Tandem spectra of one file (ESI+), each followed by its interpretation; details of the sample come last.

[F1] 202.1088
STRONG: 161.0822 [C8H9N4+ loss of C2H3N]
MEDIUM: 120.0559 [C6H6N3+ loss of C4H6N2]	202.1087 [C10H12N5+ (precursor)]
WEAK: 79.0297	81.0453	83.0611	93.0452 [C5H5N2+]	95.0610	107.0606	109.0765	119.0607	121.0642	122.0716 [C6H8N3+ loss of C4H4N2]	124.0874	134.0714 [C7H8N3+ loss of C3H4N2]	135.0665 [C6H7N4+ loss of C4H5N]	136.0869 [C7H10N3+ loss of C3H2N2]	137.0820	148.0860	149.0820	160.0871	162.0769	162.0875	162.1030	163.0975 [C8H11N4+ loss of C2HN]	175.0979 [C9H11N4+ loss of HCN]	179.0927	187.0979
Composition C10H12N5+; not identified further. Confidence 0.99. RT 436 s.

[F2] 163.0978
STRONG: 122.0716 [C6H8N3+ loss of C2H3N]	163.0978 [C8H11N4+ (precursor)]
MEDIUM: 81.0453 [C4H5N2+ loss of C4H6N2]	82.0531	83.0609 [C4H7N2+ loss of C4H4N2]	95.0609 [C5H7N2+ loss of C3H4N2]	123.0793 [C6H9N3+•]	136.0870 [C7H10N3+ loss of HCN]
WEAK: 80.0375	97.0765 [C5H9N2+ loss of C3H2N2]	98.0718 [C4H8N3+ loss of C4H3N]	105.0340	107.0608 [C6H7N2+ loss of C2H4N2]	109.0764 [C6H9N2+ loss of C2H2N2]	110.0717 [C5H8N3+ loss of C3H3N]	111.0798	111.0920	113.9638	120.0560 [C6H6N3+ loss of C2H5N]	121.0637	121.0764 [C7H9N2+ loss of CH2N2]	123.0668 [C5H7N4+ loss of C3H4]	123.0920 [C7H11N2+ loss of CN2]	124.0871 [C6H10N3+ loss of C2HN]	125.0949	140.0819	146.0714 [C8H8N3+ loss of NH3]	148.0868
Composition C8H11N4+; not identified further. Confidence 1.00. RT 437 s.

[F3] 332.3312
STRONG: 332.3308 [C23H42N+ (precursor)]
MEDIUM: 91.0547 [C7H7+]	240.2685 [C16H34N+ loss of C7H8]
WEAK: 92.0591	105.0348	149.0598	150.0652	241.2718
Composition C23H42N+; not identified further. Class: Benzene and substituted derivatives. Confidence 1.00. RT 437 s.

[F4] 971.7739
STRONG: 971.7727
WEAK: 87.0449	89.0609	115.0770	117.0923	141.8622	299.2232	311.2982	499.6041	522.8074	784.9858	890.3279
Unassigned. RT 438 s.

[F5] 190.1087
STRONG: 149.0821 [C7H9N4+ loss of C2H3N]
MEDIUM: 107.0608 [C6H7N2+ loss of C3H5N3]	110.0716 [C5H8N3+ loss of C4H4N2]	111.0795	124.0872 [C6H10N3+ loss of C3H2N2]	148.0868 [C8H10N3+ loss of CH2N2]	150.0893 [C7H10N4+•]	190.1086 [C9H12N5+ (precursor)]
WEAK: 80.0501 [C5H6N+]	81.0453 [C4H5N2+]	83.0609 [C4H7N2+]	95.0609 [C5H7N2+ loss of C4H5N3]	97.0767 [C5H9N2+ loss of C4H3N3]	108.0562 [C5H6N3+ loss of C4H6N2]	109.0763 [C6H9N2+ loss of C3H3N3]	112.0874 [C5H10N3+ loss of C4H2N2]	121.0760 [C7H9N2+ loss of C2H3N3]	122.0715 [C6H8N3+ loss of C3H4N2]	133.0761	134.0714 [C7H8N3+ loss of C2H4N2]	136.0870 [C7H10N3+ loss of C2H2N2]	150.1026 [C8H12N3+ loss of CN2]	151.0976 [C7H11N4+ loss of C2HN]	163.0976 [C8H11N4+ loss of HCN]	167.0064	173.0819 [C9H9N4+ loss of NH3]	174.1018	175.0977
Composition C9H12N5+; not identified further. Confidence 0.97. RT 440 s.

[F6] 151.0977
STRONG: 110.0716 [C5H8N3+ loss of C2H3N]	111.0795	151.0977 [C7H11N4+ (precursor)]
MEDIUM: 109.0764 [C6H9N2+ loss of CH2N2]	111.0912 [C6H11N2+ loss of CN2]	112.0876 [C5H10N3+ loss of C2HN]	124.0871 [C6H10N3+ loss of HCN]
WEAK: 82.0657	83.0610 [C4H7N2+ loss of C3H4N2]	84.0561 [C3H6N3+ loss of C4H5N]	85.0766 [C4H9N2+ loss of C3H2N2]	87.0045	88.0047	93.0452	94.0655	95.0608 [C5H7N2+ loss of C2H4N2]	96.0562	97.0099	97.0764 [C5H9N2+ loss of C2H2N2]	107.0607	111.0558	112.0359	113.9639	122.0715 [C6H8N3+ loss of CH3N]	123.0918	134.0712 [C7H8N3+ loss of NH3]	135.0915	136.0869
Composition C7H11N4+; not identified further. Confidence 0.99. RT 440 s.

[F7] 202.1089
STRONG: 161.0822 [C8H9N4+ loss of C2H3N]
MEDIUM: 120.0558 [C6H6N3+ loss of C4H6N2]	202.1087 [C10H12N5+ (precursor)]
WEAK: 79.0298	81.0453	83.0610	93.0452 [C5H5N2+]	95.0609 [C5H7N2+]	107.0608	110.0717	119.0605	121.0643	121.0760	122.0717 [C6H8N3+ loss of C4H4N2]	124.0872	134.0715 [C7H8N3+ loss of C3H4N2]	135.0665 [C6H7N4+ loss of C4H5N]	136.0870 [C7H10N3+ loss of C3H2N2]	137.0825	148.0869	160.0871	162.0772 [C7H8N5+ loss of C3H4]	162.0880	162.1030	163.0977 [C8H11N4+ loss of C2HN]	175.0977 [C9H11N4+ loss of HCN]	179.0928	187.0986
Composition C10H12N5+; not identified further. Confidence 0.99. RT 442 s.

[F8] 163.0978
STRONG: 122.0715 [C6H8N3+ loss of C2H3N]	163.0977 [C8H11N4+ (precursor)]
MEDIUM: 81.0453 [C4H5N2+ loss of C4H6N2]	82.0531	123.0792 [C6H9N3+•]	136.0869 [C7H10N3+ loss of HCN]
WEAK: 80.0375	82.0656 [C5H8N+ loss of C3H3N3]	83.0609 [C4H7N2+ loss of C4H4N2]	95.0608 [C5H7N2+ loss of C3H4N2]	97.0765 [C5H9N2+ loss of C3H2N2]	98.0717 [C4H8N3+ loss of C4H3N]	105.0339	107.0608 [C6H7N2+ loss of C2H4N2]	109.0764 [C6H9N2+ loss of C2H2N2]	110.0717 [C5H8N3+ loss of C3H3N]	111.0919	113.9640	120.0559 [C6H6N3+ loss of C2H5N]	121.0637	121.0763 [C7H9N2+ loss of CH2N2]	123.0668 [C5H7N4+ loss of C3H4]	123.0920 [C7H11N2+ loss of CN2]	124.0870 [C6H10N3+ loss of C2HN]	125.0948	140.0819	146.0713 [C8H8N3+ loss of NH3]	148.0867
Composition C8H11N4+; not identified further. Confidence 1.00. RT 443 s.

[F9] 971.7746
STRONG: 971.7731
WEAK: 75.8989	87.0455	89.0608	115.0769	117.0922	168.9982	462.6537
Unassigned. RT 444 s.

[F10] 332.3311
STRONG: 332.3309 [C23H42N+ (precursor)]
MEDIUM: 91.0547 [C7H7+]	240.2683 [C16H34N+ loss of C7H8]
WEAK: 92.0590	105.0346	128.9547	129.9885	149.0617	150.0648	241.2722
Composition C23H42N+; not identified further. Class: Benzene and substituted derivatives. Confidence 1.00. RT 445 s.

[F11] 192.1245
STRONG: 110.0716 [C5H8N3+ loss of C4H6N2]	192.1243 [C9H14N5+ (precursor)]
MEDIUM: 109.0763 [C6H9N2+ loss of C3H5N3]	111.0800	112.0873 [C5H10N3+ loss of C4H4N2]	133.0777	134.0712 [C7H8N3+ loss of C2H6N2]	136.0870 [C7H10N3+ loss of C2H4N2]	149.0841	150.1045	151.0977 [C7H11N4+ loss of C2H3N]	175.0977 [C9H11N4+ loss of NH3]
WEAK: 83.0609 [C4H7N2+]	85.0766 [C4H9N2+]	95.0608 [C5H7N2+ loss of C4H7N3]	97.0765 [C5H9N2+ loss of C4H5N3]	98.0717 [C4H8N3+ loss of C5H6N2]	108.0572	111.0932	122.0715 [C6H8N3+ loss of C3H6N2]	124.0872 [C6H10N3+ loss of C3H4N2]	148.0867 [C8H10N3+ loss of CH4N2]	150.0892	152.1070	152.1200	153.1138 [C7H13N4+ loss of C2HN]	176.1207	177.1135
Composition C9H14N5+; not identified further. Confidence 0.96. RT 446 s.

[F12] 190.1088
STRONG: 149.0821 [C7H9N4+ loss of C2H3N]
MEDIUM: 107.0607 [C6H7N2+ loss of C3H5N3]	110.0716 [C5H8N3+ loss of C4H4N2]	124.0871 [C6H10N3+ loss of C3H2N2]	148.0868 [C8H10N3+ loss of CH2N2]	150.0892 [C7H10N4+•]	190.1087 [C9H12N5+ (precursor)]
WEAK: 80.0501 [C5H6N+]	81.0453 [C4H5N2+]	83.0610 [C4H7N2+]	95.0608 [C5H7N2+ loss of C4H5N3]	97.0763 [C5H9N2+ loss of C4H3N3]	104.0088	108.0561 [C5H6N3+ loss of C4H6N2]	109.0763 [C6H9N2+ loss of C3H3N3]	111.0795	112.0875 [C5H10N3+ loss of C4H2N2]	122.0714 [C6H8N3+ loss of C3H4N2]	133.0760	134.0714 [C7H8N3+ loss of C2H4N2]	136.0867 [C7H10N3+ loss of C2H2N2]	147.0660 [C7H7N4+ loss of C2H5N]	150.1024 [C8H12N3+ loss of CN2]	151.0974 [C7H11N4+ loss of C2HN]	163.0977 [C8H11N4+ loss of HCN]	167.0067	173.0820 [C9H9N4+ loss of NH3]	175.0977
Composition C9H12N5+; not identified further. Confidence 0.97. RT 446 s.

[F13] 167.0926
STRONG: 125.0823 [C5H9N4+ loss of C2H2O]
WEAK: 83.0610	85.0766	97.0764	98.0717	109.0763 [C6H9N2+ loss of CH2N2O]	110.0718	111.0919 [C6H11N2+ loss of CN2O]	112.0874	122.0714	124.0871 [C6H10N3+ loss of HNCO]	125.1065	126.0662	126.0857	126.1024	150.1025	167.0925 [C7H11N4O+ (precursor)]
Likely formula C7H10N4O ([M+H]+, ion C7H11N4O+). Class: Organonitrogen compounds. Confidence 0.95. RT 447 s.
Ranked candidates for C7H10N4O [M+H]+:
- CC(=O)Nc1nc(C)nc(C)n1 (in silico), p=0.06
- CC(=O)Nc1nnc(C)c(C)n1 (in silico), p=0.05
- N-[6-(methylamino)pyrimidin-4-yl]acetamide, CNc1cc(NC(C)=O)ncn1, p=0.04
- other, p=0.85

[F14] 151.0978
STRONG: 110.0716 [C5H8N3+ loss of C2H3N]	111.0795	151.0977 [C7H11N4+ (precursor)]
MEDIUM: 109.0764 [C6H9N2+ loss of CH2N2]	111.0911 [C6H11N2+ loss of CN2]	112.0877 [C5H10N3+ loss of C2HN]	124.0871 [C6H10N3+ loss of HCN]
WEAK: 81.0453	82.0657	83.0609 [C4H7N2+ loss of C3H4N2]	84.0562 [C3H6N3+ loss of C4H5N]	85.0766 [C4H9N2+ loss of C3H2N2]	87.0045	88.0048	93.0453	94.0657	95.0608 [C5H7N2+ loss of C2H4N2]	96.0561	97.0099	97.0765 [C5H9N2+ loss of C2H2N2]	107.0606	111.0557	112.0358	122.0715 [C6H8N3+ loss of CH3N]	123.0919	134.0713 [C7H8N3+ loss of NH3]	135.0916	136.0870
Composition C7H11N4+; not identified further. Confidence 0.99. RT 447 s.

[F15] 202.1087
STRONG: 161.0822 [C8H9N4+ loss of C2H3N]
MEDIUM: 120.0558 [C6H6N3+ loss of C4H6N2]	202.1087 [C10H12N5+ (precursor)]
WEAK: 79.0297 [C4H3N2+]	81.0454	83.0609	93.0452 [C5H5N2+]	95.0608 [C5H7N2+]	107.0607	109.0766	110.0719	119.0608	121.0642	121.0764	122.0716 [C6H8N3+ loss of C4H4N2]	124.0873	134.0714 [C7H8N3+ loss of C3H4N2]	135.0664 [C6H7N4+ loss of C4H5N]	136.0867 [C7H10N3+ loss of C3H2N2]	137.0821	160.0870 [C9H10N3+ loss of CH2N2]	162.0774 [C7H8N5+ loss of C3H4]	162.0882	162.1029	163.0976 [C8H11N4+ loss of C2HN]	175.0977 [C9H11N4+ loss of HCN]	179.0928	187.0985
Composition C10H12N5+; not identified further. Confidence 0.99. RT 448 s.

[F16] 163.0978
STRONG: 122.0715 [C6H8N3+ loss of C2H3N]	163.0977 [C8H11N4+ (precursor)]
MEDIUM: 81.0453 [C4H5N2+ loss of C4H6N2]	82.0531	123.0791 [C6H9N3+•]	136.0869 [C7H10N3+ loss of HCN]
WEAK: 80.0374	83.0609 [C4H7N2+ loss of C4H4N2]	95.0608 [C5H7N2+ loss of C3H4N2]	97.0764 [C5H9N2+ loss of C3H2N2]	98.0718 [C4H8N3+ loss of C4H3N]	105.0338	107.0607 [C6H7N2+ loss of C2H4N2]	109.0764 [C6H9N2+ loss of C2H2N2]	110.0717 [C5H8N3+ loss of C3H3N]	111.0797	111.0918	113.9639	120.0559 [C6H6N3+ loss of C2H5N]	121.0637	121.0762 [C7H9N2+ loss of CH2N2]	123.0666 [C5H7N4+ loss of C3H4]	123.0919 [C7H11N2+ loss of CN2]	124.0869 [C6H10N3+ loss of C2HN]	125.0948	140.0818	146.0713 [C8H8N3+ loss of NH3]	148.0867
Composition C8H11N4+; not identified further. Confidence 1.00. RT 449 s.

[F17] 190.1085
STRONG: 149.0821 [C7H9N4+ loss of C2H3N]	190.1087 [C9H12N5+ (precursor)]
MEDIUM: 107.0607 [C6H7N2+ loss of C3H5N3]	108.0561 [C5H6N3+ loss of C4H6N2]	110.0716 [C5H8N3+ loss of C4H4N2]	148.0868 [C8H10N3+ loss of CH2N2]	150.0894 [C7H10N4+•]
WEAK: 80.0501 [C5H6N+]	81.0454 [C4H5N2+]	83.0609 [C4H7N2+]	95.0608 [C5H7N2+ loss of C4H5N3]	97.0766 [C5H9N2+ loss of C4H3N3]	109.0764 [C6H9N2+ loss of C3H3N3]	111.0796	112.0873 [C5H10N3+ loss of C4H2N2]	122.0715 [C6H8N3+ loss of C3H4N2]	124.0871 [C6H10N3+ loss of C3H2N2]	132.0556 [C7H6N3+ loss of C2H6N2]	133.0760	134.0714 [C7H8N3+ loss of C2H4N2]	136.0868 [C7H10N3+ loss of C2H2N2]	150.1025 [C8H12N3+ loss of CN2]	151.0974 [C7H11N4+ loss of C2HN]	163.0977 [C8H11N4+ loss of HCN]	167.0064	173.0820 [C9H9N4+ loss of NH3]	174.1015	175.0978
Composition C9H12N5+; not identified further. Confidence 0.97. RT 452 s.

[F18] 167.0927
STRONG: 125.0823 [C5H9N4+ loss of C2H2O]
WEAK: 83.0610	85.0766	97.0765	98.0718	109.0763 [C6H9N2+ loss of CH2N2O]	110.0718	111.0920	122.0715	124.0871 [C6H10N3+ loss of HNCO]	125.1066	126.0663	126.0858	126.1025	150.0663	150.1025	167.0924 [C7H11N4O+ (precursor)]
Likely formula C7H10N4O ([M+H]+, ion C7H11N4O+). Class: Organonitrogen compounds. Confidence 0.95. RT 453 s.
Ranked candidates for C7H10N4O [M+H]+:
- CC(=O)Nc1nc(C)nc(C)n1 (in silico), p=0.06
- CC(=O)Nc1nnc(C)c(C)n1 (in silico), p=0.05
- N-[6-(methylamino)pyrimidin-4-yl]acetamide, CNc1cc(NC(C)=O)ncn1, p=0.04
- other, p=0.85

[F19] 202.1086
STRONG: 161.0822 [C8H9N4+ loss of C2H3N]
MEDIUM: 120.0559 [C6H6N3+ loss of C4H6N2]	202.1087 [C10H12N5+ (precursor)]
WEAK: 79.0297 [C4H3N2+]	81.0453	83.0610	93.0452 [C5H5N2+]	95.0608 [C5H7N2+]	107.0609	109.0762	119.0605	121.0644	122.0717 [C6H8N3+ loss of C4H4N2]	124.0872	134.0712 [C7H8N3+ loss of C3H4N2]	135.0664 [C6H7N4+ loss of C4H5N]	136.0870 [C7H10N3+ loss of C3H2N2]	137.0818	148.0868	149.0824	160.0870	162.0774 [C7H8N5+ loss of C3H4]	162.0881	162.1030	163.0977 [C8H11N4+ loss of C2HN]	164.1055	175.0975 [C9H11N4+ loss of HCN]	179.0928
Composition C10H12N5+; not identified further. Confidence 0.99. RT 454 s.

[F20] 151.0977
STRONG: 111.0794	151.0976 [C7H11N4+ (precursor)]
MEDIUM: 109.0763 [C6H9N2+ loss of CH2N2]	110.0716 [C5H8N3+ loss of C2H3N]	111.0911 [C6H11N2+ loss of CN2]	112.0877 [C5H10N3+ loss of C2HN]	124.0870 [C6H10N3+ loss of HCN]
WEAK: 81.0452	82.0656	83.0609 [C4H7N2+ loss of C3H4N2]	84.0561 [C3H6N3+ loss of C4H5N]	85.0765 [C4H9N2+ loss of C3H2N2]	87.0045	88.0048	93.0451	94.0656	95.0608 [C5H7N2+ loss of C2H4N2]	96.0559	97.0100	97.0764 [C5H9N2+ loss of C2H2N2]	107.0607	111.0556	112.0357	113.9638	122.0714 [C6H8N3+ loss of CH3N]	134.0712 [C7H8N3+ loss of NH3]	135.0915	136.0868
Composition C7H11N4+; not identified further. Confidence 0.99. RT 454 s.

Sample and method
Organism: Homo sapiens
Instrument: Q Exactive
Preparation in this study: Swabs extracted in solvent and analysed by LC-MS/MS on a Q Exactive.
Sample metadata: material: skin swab
Title: MS Group 3 through 3
Repository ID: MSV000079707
